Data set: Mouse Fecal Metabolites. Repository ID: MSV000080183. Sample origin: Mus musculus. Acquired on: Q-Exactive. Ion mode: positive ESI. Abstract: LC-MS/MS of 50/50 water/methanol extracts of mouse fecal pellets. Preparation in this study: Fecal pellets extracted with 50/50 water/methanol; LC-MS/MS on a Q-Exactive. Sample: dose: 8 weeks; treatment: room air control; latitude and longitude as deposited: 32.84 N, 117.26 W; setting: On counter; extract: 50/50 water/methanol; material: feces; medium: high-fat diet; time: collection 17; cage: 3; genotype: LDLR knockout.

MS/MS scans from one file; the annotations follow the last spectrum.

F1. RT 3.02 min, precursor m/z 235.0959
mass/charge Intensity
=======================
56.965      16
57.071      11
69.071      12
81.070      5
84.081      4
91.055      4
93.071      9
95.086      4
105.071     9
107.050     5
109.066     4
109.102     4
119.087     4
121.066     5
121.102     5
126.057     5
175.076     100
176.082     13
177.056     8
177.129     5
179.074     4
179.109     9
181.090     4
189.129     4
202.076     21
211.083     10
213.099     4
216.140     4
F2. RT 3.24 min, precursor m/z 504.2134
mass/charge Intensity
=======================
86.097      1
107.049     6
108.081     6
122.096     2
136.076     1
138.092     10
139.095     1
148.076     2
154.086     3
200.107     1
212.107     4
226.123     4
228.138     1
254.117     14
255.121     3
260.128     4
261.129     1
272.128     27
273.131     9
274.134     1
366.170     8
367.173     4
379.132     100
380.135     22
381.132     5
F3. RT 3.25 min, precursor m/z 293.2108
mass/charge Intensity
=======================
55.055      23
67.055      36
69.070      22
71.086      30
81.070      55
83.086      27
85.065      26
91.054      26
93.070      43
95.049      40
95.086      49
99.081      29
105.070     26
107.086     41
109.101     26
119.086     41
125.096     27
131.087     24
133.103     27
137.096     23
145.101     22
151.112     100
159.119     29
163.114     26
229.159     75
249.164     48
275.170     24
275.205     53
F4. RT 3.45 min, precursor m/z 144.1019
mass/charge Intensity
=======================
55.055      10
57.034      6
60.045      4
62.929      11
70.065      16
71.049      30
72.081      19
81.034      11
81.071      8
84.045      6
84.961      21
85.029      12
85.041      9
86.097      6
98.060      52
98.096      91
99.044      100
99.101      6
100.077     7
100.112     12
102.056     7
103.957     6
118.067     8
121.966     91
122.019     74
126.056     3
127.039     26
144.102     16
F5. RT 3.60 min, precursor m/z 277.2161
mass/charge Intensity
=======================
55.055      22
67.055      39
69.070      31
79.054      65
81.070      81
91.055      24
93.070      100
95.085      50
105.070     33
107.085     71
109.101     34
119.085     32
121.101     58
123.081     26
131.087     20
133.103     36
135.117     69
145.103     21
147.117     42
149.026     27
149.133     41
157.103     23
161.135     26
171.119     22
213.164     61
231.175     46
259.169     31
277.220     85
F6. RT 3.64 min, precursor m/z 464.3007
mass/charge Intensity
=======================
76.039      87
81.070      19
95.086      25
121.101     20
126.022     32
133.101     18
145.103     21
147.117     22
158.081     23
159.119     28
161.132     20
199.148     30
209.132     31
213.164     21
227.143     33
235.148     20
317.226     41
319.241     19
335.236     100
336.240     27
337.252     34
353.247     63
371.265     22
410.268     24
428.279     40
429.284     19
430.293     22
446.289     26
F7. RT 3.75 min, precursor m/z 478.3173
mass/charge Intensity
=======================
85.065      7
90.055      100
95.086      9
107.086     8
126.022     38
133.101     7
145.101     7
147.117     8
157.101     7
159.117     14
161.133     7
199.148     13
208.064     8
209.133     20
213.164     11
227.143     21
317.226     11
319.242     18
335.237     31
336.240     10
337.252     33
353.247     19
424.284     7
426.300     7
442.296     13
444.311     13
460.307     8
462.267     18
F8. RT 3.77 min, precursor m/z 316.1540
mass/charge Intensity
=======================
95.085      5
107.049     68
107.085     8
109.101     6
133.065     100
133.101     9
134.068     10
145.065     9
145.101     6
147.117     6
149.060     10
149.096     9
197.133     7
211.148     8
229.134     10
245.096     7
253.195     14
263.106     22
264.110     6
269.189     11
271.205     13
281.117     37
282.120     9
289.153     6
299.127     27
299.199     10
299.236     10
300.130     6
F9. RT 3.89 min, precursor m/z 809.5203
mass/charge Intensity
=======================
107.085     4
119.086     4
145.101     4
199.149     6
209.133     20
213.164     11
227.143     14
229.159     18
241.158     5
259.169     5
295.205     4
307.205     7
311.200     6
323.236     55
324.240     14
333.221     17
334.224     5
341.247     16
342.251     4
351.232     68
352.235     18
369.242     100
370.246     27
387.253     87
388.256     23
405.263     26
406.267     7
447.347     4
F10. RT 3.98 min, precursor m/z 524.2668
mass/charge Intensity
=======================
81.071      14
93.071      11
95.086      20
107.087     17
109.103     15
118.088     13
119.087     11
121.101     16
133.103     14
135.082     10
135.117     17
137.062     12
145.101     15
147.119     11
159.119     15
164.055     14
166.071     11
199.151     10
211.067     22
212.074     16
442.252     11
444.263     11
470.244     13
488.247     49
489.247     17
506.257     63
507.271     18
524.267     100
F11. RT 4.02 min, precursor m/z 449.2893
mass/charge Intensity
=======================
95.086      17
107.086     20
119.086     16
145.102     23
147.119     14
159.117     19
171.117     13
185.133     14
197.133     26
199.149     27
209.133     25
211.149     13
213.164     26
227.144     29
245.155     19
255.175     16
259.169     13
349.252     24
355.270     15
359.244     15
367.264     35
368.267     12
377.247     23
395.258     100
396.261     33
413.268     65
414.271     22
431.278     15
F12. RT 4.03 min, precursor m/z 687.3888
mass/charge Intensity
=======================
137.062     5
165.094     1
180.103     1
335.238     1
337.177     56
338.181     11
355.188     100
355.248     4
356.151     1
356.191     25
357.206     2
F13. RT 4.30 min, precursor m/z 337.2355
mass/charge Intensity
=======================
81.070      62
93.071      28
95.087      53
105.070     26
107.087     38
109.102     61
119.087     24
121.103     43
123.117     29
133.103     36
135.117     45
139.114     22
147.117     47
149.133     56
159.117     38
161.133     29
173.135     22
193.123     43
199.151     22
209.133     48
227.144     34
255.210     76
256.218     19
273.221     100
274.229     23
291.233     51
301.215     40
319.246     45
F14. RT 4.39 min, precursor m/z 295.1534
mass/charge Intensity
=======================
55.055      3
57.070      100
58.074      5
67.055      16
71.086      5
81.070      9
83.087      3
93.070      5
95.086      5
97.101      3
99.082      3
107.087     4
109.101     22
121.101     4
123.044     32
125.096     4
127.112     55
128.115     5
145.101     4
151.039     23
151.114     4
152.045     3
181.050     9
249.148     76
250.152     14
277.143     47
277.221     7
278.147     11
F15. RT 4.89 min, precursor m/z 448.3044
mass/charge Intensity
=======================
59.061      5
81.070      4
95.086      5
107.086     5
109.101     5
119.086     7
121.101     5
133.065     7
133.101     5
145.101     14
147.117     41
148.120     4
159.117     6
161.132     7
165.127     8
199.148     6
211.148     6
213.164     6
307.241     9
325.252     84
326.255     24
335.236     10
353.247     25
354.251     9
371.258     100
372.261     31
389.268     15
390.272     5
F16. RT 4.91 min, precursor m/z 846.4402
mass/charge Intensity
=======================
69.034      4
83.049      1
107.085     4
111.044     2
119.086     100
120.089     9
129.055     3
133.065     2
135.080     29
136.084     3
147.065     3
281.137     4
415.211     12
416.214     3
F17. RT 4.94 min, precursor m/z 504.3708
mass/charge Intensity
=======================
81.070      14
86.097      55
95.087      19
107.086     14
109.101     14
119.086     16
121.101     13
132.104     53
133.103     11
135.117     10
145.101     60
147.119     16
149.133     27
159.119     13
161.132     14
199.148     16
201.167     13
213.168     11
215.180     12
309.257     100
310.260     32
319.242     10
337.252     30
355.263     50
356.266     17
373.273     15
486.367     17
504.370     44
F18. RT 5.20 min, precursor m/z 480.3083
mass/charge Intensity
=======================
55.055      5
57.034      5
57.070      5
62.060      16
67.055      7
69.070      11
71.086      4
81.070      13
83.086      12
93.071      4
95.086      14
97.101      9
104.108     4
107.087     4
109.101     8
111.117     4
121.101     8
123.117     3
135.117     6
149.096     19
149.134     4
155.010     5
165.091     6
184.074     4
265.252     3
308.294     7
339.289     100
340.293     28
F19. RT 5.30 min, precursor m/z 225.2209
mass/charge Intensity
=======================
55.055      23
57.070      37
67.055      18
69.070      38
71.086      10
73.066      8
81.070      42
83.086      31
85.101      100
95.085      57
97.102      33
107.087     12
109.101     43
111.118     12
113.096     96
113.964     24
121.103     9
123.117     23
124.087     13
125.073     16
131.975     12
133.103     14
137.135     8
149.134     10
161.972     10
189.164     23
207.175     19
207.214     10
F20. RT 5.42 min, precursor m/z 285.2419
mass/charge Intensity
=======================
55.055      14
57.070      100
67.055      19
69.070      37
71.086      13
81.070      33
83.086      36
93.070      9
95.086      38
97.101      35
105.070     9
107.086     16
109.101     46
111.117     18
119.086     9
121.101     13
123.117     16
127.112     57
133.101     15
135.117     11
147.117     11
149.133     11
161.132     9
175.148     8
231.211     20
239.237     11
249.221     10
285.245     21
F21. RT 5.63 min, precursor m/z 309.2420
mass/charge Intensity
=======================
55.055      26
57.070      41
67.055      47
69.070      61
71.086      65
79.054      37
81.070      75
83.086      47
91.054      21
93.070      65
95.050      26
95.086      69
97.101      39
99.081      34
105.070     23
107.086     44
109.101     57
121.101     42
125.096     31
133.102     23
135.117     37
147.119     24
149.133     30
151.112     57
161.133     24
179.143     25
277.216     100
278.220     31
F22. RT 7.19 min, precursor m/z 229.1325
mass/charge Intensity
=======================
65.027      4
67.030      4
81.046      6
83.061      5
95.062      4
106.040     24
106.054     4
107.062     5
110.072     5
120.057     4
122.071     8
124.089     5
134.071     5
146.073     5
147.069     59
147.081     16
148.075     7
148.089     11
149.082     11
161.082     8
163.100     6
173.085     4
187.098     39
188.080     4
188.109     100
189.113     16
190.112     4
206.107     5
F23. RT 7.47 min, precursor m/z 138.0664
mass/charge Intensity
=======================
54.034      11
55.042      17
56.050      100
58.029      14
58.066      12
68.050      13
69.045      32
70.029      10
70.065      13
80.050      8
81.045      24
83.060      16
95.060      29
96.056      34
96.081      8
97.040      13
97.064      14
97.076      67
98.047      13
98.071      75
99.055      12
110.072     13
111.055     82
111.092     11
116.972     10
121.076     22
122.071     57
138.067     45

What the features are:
F1 (235.0959): Ion formula C13H15O4+; adduct and structure open.
Peak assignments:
57.071 C4H9+
69.071 C5H9+
81.070 C6H9+
93.071 C7H9+
95.086 C7H11+
105.071 C8H9+
107.050 C7H7O+
119.087 C9H11+
121.066 C8H9O+
121.102 C9H13+
175.076 C11H11O2+ (loss of C2H4O2)
F2 (504.2134): No confident match or formula.
F3 (293.2108): Unassigned.
F4 (144.1019): Ion formula C7H14NO2+; adduct and structure open. Class: Carboxylic acids and derivatives. Estimated probability 0.94.
Peak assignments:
55.055 C4H7+ (loss of C3H7NO2)
57.034 C3H5O+ (loss of C4H9NO)
70.065 C4H8N+ (loss of C3H6O2)
71.049 C4H7O+ (loss of C3H7NO)
72.081 C4H10N+ (loss of C3H4O2)
81.034 C5H5O+ (loss of C2H9NO)
81.071 C6H9+ (loss of CH5NO2)
84.045 C4H6NO+ (loss of C3H8O)
85.029 C4H5O2+ (loss of C3H9N)
86.097 C5H12N+ (loss of C2H2O2)
98.060 C5H8NO+ (loss of C2H6O)
98.096 C6H12N+ (loss of CH2O2)
99.044 C5H7O2+ (loss of C2H7N)
100.077 C5H10NO+ (loss of C2H4O)
100.112 C6H14N+ (loss of CO2)
102.056 C4H8NO2+ (loss of C3H6)
144.102 C7H14NO2+ precursor
F5 (277.2161): Unassigned.
F6 (464.3007): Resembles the [M+H-H2O]+ spectrum of glycohyocholic acid (CC(CCC(=O)NCC(=O)O)C1CCC2C3C(O)C(O)C4CC(O)CCC4(C)C3CCC12C, m/z 448.3057); the precursor differs by +O. Ion formula C26H42NO6+. The link is tentative.
Peak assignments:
76.039 C2H6NO2+
81.070 C6H9+
95.086 C7H11+
121.101 C9H13+
133.101 C10H13+
147.117 C11H15+
158.081 C7H12NO3+
161.132 C12H17+
199.148 C15H19+
209.132 C16H17+
213.164 C16H21+
227.143 C16H19O+
319.241 C24H31+
335.236 C24H31O+
337.252 C24H33O+
353.247 C24H33O2+
428.279 C26H38NO4+ (loss of 2 H2O)
446.289 C26H40NO5+ (loss of H2O)
F7 (478.3173): Ion formula C27H44NO6+; adduct and structure open. Class: Steroids and steroid derivatives. Estimated probability 0.99.
Peak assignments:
85.065 C5H9O+
90.055 C3H8NO2+
95.086 C7H11+
107.086 C8H11+
133.101 C10H13+
145.101 C11H13+
147.117 C11H15+
157.101 C12H13+
159.117 C12H15+
161.133 C12H17+
199.148 C15H19+
209.133 C16H17+
213.164 C16H21+
227.143 C16H19O+
317.226 C24H29+
319.242 C24H31+
335.237 C24H31O+
337.252 C24H33O+
353.247 C24H33O2+
424.284 C27H38NO3+ (loss of 3 H2O)
442.296 C27H40NO4+ (loss of 2 H2O)
460.307 C27H42NO5+ (loss of H2O)
F8 (316.1540): [M+NH4]+ of C18H18O4. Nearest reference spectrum Enterolactone, O=C1OCC(Cc2cccc(O)c2)C1Cc1cccc(O)c1; the fit is partial, so an isomer is as likely. Class: Furanoid lignans.
Peak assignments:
107.049 C7H7O+
133.065 C9H9O+
145.065 C10H9O+
149.060 C9H9O2+
245.096 C18H13O+ (loss of H9NO3)
263.106 C18H15O2+ (loss of 2 H2O + NH3)
281.117 C18H17O3+ (loss of H2O + NH3)
299.127 C18H19O4+ (loss of NH3)
F9 (809.5203): Ion formula C48H73O10+; adduct and structure open. Class: Steroids and steroid derivatives. Estimated probability 0.98.
Peak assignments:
119.086 C9H11+
145.101 C11H13+
199.149 C15H19+
209.133 C16H17+
213.164 C16H21+
227.143 C16H19O+
229.159 C16H21O+
241.158 C17H21O+
259.169 C17H23O2+
295.205 C21H27O+
307.205 C22H27O+
311.200 C21H27O2+
323.236 C23H31O+
333.221 C24H29O+
341.247 C23H33O2+
351.232 C24H31O2+
369.242 C24H33O3+
387.253 C24H35O4+
405.263 C24H37O5+
F10 (524.2668): Ion formula C27H42NO7S+; adduct and structure open. Estimated probability 0.96.
Peak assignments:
81.071 C6H9+
93.071 C7H9+
95.086 C7H11+
107.087 C8H11+
121.101 C9H13+
135.117 C10H15+
145.101 C11H13+
159.119 C9H19S+
164.055 C5H10NO5+
166.071 C5H12NO5+
199.151 C12H23S+
211.067 C10H13NO2S+•
212.074 C10H14NO2S+
488.247 C27H38NO5S+ (loss of 2 H2O)
506.257 C27H40NO6S+ (loss of H2O)
524.267 C27H42NO7S+ precursor
F11 (449.2893): Level 3: related to the [M+H]+ ion of 3a-7,12-diketo-cholanic-acid, CC(CCC(=O)O)C1CCC2C3C(=O)CC4CC(O)CCC4(C)C3CC(=O)C12C, with +C2H4O (+44.0262 Da). That gives C26H40O6 ([M+H]+). The formula is firmer than the structure.
Peak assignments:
95.086 C7H11+
107.086 C8H11+
119.086 C9H11+
145.102 C11H13+
159.117 C12H15+
171.117 C13H15+
185.133 C14H17+
197.133 C15H17+
199.149 C15H19+
209.133 C16H17+
211.149 C16H19+
227.144 C16H19O+
255.175 C18H23O+
259.169 C17H23O2+
349.252 C25H33O+
367.264 C25H35O2+ (loss of CH6O4)
377.247 C26H33O2+ (loss of H8O4)
395.258 C26H35O3+ (loss of 3 H2O)
413.268 C26H37O4+ (loss of 2 H2O)
431.278 C26H39O5+ (loss of H2O)
F12 (687.3888): Ion formula C40H56NaO8+; adduct and structure open. Estimated probability 0.96.
Peak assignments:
337.177 C20H26NaO3+
F13 (337.2355): Ion formula C20H33O4+; adduct and structure open. Estimated probability 1.00.
Peak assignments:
81.070 C6H9+
93.071 C7H9+
95.087 C7H11+
105.070 C8H9+
109.102 C8H13+
123.117 C9H15+
135.117 C10H15+
147.117 C11H15+
149.133 C11H17+
159.117 C12H15+
161.133 C12H17+
193.123 C12H17O2+
255.210 C19H27+ (loss of CH6O4)
256.218 C19H28+•
273.221 C19H29O+ (loss of CH2O2 + H2O)
274.229 C19H30O+•
291.233 C19H31O2+ (loss of CH2O2)
301.215 C20H29O2+ (loss of 2 H2O)
F14 (295.1534): Likely formula C16H22O5 ([M+H]+, ion C16H23O5+). Class: Organooxygen compounds. Estimated probability 0.99.
Ranked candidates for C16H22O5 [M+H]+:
Cytosporone A, CCCCCCCC(=O)c1c(O)cc(O)cc1CC(=O)O 0.30
not listed 0.70
Peak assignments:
57.070 C4H9+
67.055 C5H7+
71.086 C5H11+
81.070 C6H9+
93.070 C7H9+
95.086 C7H11+
109.101 C8H13+
123.044 C7H7O2+
127.112 C8H15O+
145.101 C11H13+
151.039 C8H7O3+
181.050 C9H9O4+
249.148 C15H21O3+ (loss of CH2O2)
277.143 C16H21O4+ (loss of H2O)
F15 (448.3044): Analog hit: 6-acetyloxy-7-ethenyl-1,4a,7-trimethyl-3,4,4b,5,6,8,10,10a-octahydro-2H-phenanthrene-1-carboxylic acid | C=CC1(C)CC2=CCC3C(C)(C(=O)O)CCCC3(C)C2CC1OC(C)=O | [M+NH4]+ | delta +70.0419 | +C4H6O. That gives C26H38O5 ([M+NH4]+). The scaffold is a hypothesis.
Peak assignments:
81.070 C6H9+
95.086 C7H11+
107.086 C8H11+
109.101 C8H13+
119.086 C9H11+
121.101 C9H13+
133.101 C10H13+
145.101 C11H13+
147.117 C11H15+
159.117 C12H15+
161.132 C12H17+
165.127 C11H17O+
199.148 C15H19+
213.164 C16H21+
325.252 C23H33O+
353.247 C24H33O2+ (loss of C2H9NO3)
371.258 C24H35O3+ (loss of C2H7NO2)
F16 (846.4402): No annotation.
F17 (504.3708): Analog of 12-Ketolithocholic acid (CC(CCC(=O)O)C1CCC2C3CCC4CC(O)CCC4(C)C3CC(=O)C12C); mass difference +113.0841, +C6H11NO. Ion C30H50NO5+, neutral C30H49NO5. Suggests a leucine or isoleucine residue added. The scaffold is a hypothesis.
Peak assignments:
81.070 C6H9+
95.087 C7H11+
107.086 C8H11+
109.101 C8H13+
119.086 C9H11+
121.101 C9H13+
135.117 C10H15+
145.101 C11H13+
149.133 C11H17+
161.132 C12H17+
199.148 C15H19+
215.180 C16H23+
309.257 C23H33+
355.263 C24H35O2+
373.273 C24H37O3+
504.370 C30H50NO5+ precursor
F18 (480.3083): Level 3: LPE 18:1 | C23H46NO7P | [M+H]+.
Peak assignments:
55.055 C4H7+
57.034 C3H5O+
57.070 C4H9+
62.060 C2H8NO+
67.055 C5H7+
69.070 C5H9+
71.086 C5H11+
81.070 C6H9+
83.086 C6H11+
95.086 C7H11+
97.101 C7H13+
109.101 C8H13+
121.101 C9H13+
135.117 C10H15+
149.096 C10H13O+
155.010 C3H8O5P+
165.091 C10H13O2+
308.294 C20H38NO+
339.289 C21H39O3+
F19 (225.2209): Ion formula C15H29O+; adduct and structure open. Estimated probability 0.99.
Peak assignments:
55.055 C4H7+
57.070 C4H9+
67.055 C5H7+
69.070 C5H9+
71.086 C5H11+
73.066 C4H9O+
81.070 C6H9+
83.086 C6H11+
85.101 C6H13+
95.085 C7H11+
97.102 C7H13+
109.101 C8H13+
113.096 C7H13O+
123.117 C9H15+
F20 (285.2419): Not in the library, but it fragments like FA 18:2;O offset by -12.0000 = -C. Formula C17H32O3, [M+H]+. Treat the relationship as a lead only.
Peak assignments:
55.055 C4H7+
57.070 C4H9+
67.055 C5H7+
69.070 C5H9+
71.086 C5H11+
81.070 C6H9+
83.086 C6H11+
93.070 C7H9+
95.086 C7H11+
97.101 C7H13+
105.070 C8H9+
107.086 C8H11+
109.101 C8H13+
111.117 C8H15+
119.086 C9H11+
121.101 C9H13+
123.117 C9H15+
127.112 C8H15O+
133.101 C10H13+
135.117 C10H15+
147.117 C11H15+
149.133 C11H17+
231.211 C17H27+ (loss of 3 H2O)
249.221 C17H29O+ (loss of 2 H2O)
285.245 C17H33O3+ precursor
F21 (309.2420): Ion formula C19H33O3+; adduct and structure open.
Peak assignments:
55.055 C4H7+
57.070 C4H9+
67.055 C5H7+
69.070 C5H9+
71.086 C5H11+
79.054 C6H7+
81.070 C6H9+
83.086 C6H11+
91.054 C7H7+
93.070 C7H9+
95.050 C6H7O+
95.086 C7H11+
97.101 C7H13+
99.081 C6H11O+
105.070 C8H9+
107.086 C8H11+
109.101 C8H13+
121.101 C9H13+
125.096 C8H13O+
133.102 C10H13+
135.117 C10H15+
149.133 C11H17+
151.112 C10H15O+
161.133 C12H17+
179.143 C12H19O+
277.216 C18H29O2+ (loss of CH4O)
F22 (229.1325): No annotation.
F23 (138.0664): Best ion formula, uncertain: C6H8N3O+.
Peak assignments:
54.034 C3H4N+ (loss of C3H4N2O)
56.050 C3H6N+ (loss of C3H2N2O)
58.029 C2H4NO+ (loss of C4H4N2)
68.050 C4H6N+ (loss of C2H2N2O)
69.045 C3H5N2+ (loss of C3H3NO)
70.029 C3H4NO+ (loss of C3H4N2)
70.065 C4H8N+ (loss of C2N2O)
80.050 C5H6N+ (loss of CH2N2O)
81.045 C4H5N2+ (loss of C2H3NO)
83.060 C4H7N2+ (loss of C2HNO)
95.060 C5H7N2+ (loss of HNCO)
96.056 C4H6N3+ (loss of C2H2O)
97.040 C4H5N2O+ (loss of C2H3N)
99.055 C4H7N2O+ (loss of C2HN)
110.072 C5H8N3+ (loss of CO)
111.055 C5H7N2O+ (loss of HCN)
138.067 C6H8N3O+ precursor
